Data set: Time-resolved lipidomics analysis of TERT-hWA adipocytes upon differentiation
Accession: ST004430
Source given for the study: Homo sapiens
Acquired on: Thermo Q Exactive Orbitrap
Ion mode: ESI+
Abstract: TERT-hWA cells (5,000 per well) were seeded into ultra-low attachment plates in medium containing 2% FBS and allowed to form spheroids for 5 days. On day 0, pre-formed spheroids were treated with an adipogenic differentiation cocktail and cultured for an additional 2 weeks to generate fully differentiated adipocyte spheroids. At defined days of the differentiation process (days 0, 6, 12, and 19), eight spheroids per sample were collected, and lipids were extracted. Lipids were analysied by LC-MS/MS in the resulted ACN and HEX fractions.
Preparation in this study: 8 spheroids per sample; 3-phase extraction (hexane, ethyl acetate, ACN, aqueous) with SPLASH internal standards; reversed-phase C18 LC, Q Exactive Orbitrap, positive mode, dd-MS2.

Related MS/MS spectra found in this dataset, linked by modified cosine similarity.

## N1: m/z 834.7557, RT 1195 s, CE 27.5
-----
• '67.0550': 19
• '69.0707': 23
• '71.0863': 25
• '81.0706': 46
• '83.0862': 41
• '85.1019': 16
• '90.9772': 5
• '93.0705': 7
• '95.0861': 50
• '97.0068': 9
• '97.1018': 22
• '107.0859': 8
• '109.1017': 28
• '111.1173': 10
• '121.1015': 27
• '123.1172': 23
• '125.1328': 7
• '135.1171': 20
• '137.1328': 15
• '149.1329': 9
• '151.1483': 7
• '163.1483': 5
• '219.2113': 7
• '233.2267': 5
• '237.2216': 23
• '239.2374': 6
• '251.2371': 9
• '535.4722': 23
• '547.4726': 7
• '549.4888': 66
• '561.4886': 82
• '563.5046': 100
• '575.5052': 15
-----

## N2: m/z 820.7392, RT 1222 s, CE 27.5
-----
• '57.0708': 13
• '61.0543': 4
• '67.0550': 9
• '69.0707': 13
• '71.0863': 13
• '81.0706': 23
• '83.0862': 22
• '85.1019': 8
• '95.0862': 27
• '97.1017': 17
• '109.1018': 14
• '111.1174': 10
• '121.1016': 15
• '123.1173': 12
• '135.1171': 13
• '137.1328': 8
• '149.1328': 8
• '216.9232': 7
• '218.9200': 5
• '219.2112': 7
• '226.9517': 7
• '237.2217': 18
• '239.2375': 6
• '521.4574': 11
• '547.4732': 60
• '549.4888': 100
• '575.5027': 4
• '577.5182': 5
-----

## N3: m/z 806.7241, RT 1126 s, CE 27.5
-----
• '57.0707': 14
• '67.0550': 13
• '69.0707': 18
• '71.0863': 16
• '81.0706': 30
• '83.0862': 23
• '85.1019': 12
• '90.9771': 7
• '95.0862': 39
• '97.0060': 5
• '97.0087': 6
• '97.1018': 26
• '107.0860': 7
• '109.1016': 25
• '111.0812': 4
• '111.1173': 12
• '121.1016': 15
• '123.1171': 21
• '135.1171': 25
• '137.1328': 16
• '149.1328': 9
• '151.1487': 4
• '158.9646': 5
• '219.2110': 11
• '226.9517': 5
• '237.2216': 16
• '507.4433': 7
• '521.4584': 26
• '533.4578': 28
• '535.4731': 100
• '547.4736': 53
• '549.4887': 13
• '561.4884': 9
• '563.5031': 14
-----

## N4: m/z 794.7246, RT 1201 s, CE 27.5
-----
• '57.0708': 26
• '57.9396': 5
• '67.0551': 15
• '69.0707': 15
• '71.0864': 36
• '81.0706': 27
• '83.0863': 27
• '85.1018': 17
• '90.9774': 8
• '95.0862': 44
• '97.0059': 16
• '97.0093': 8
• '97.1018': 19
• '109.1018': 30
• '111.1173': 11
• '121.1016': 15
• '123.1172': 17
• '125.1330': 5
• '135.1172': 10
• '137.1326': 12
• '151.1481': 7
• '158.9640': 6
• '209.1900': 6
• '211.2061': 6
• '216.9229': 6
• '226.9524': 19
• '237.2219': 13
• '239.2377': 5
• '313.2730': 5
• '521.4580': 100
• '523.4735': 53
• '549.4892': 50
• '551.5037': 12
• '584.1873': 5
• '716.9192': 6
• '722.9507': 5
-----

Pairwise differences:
N2 to N1: +14.0165, +CH2
N3 to N1: +28.0316, +C2H4
N4 to N1: +40.0311, +C3H4

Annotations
N1: Lipid: TG 49:2 (C52H96O6, [M+NH4]+).
N2: triacylglycerol; TG 48:2; C51H94O6; [M+NH4]+.
N3: [M+NH4]+ of TG 47:2, C50H92O6 (rule-based lipid annotation).
N4: Level 3: TG 46:1 | C49H92O6 | [M+NH4]+.
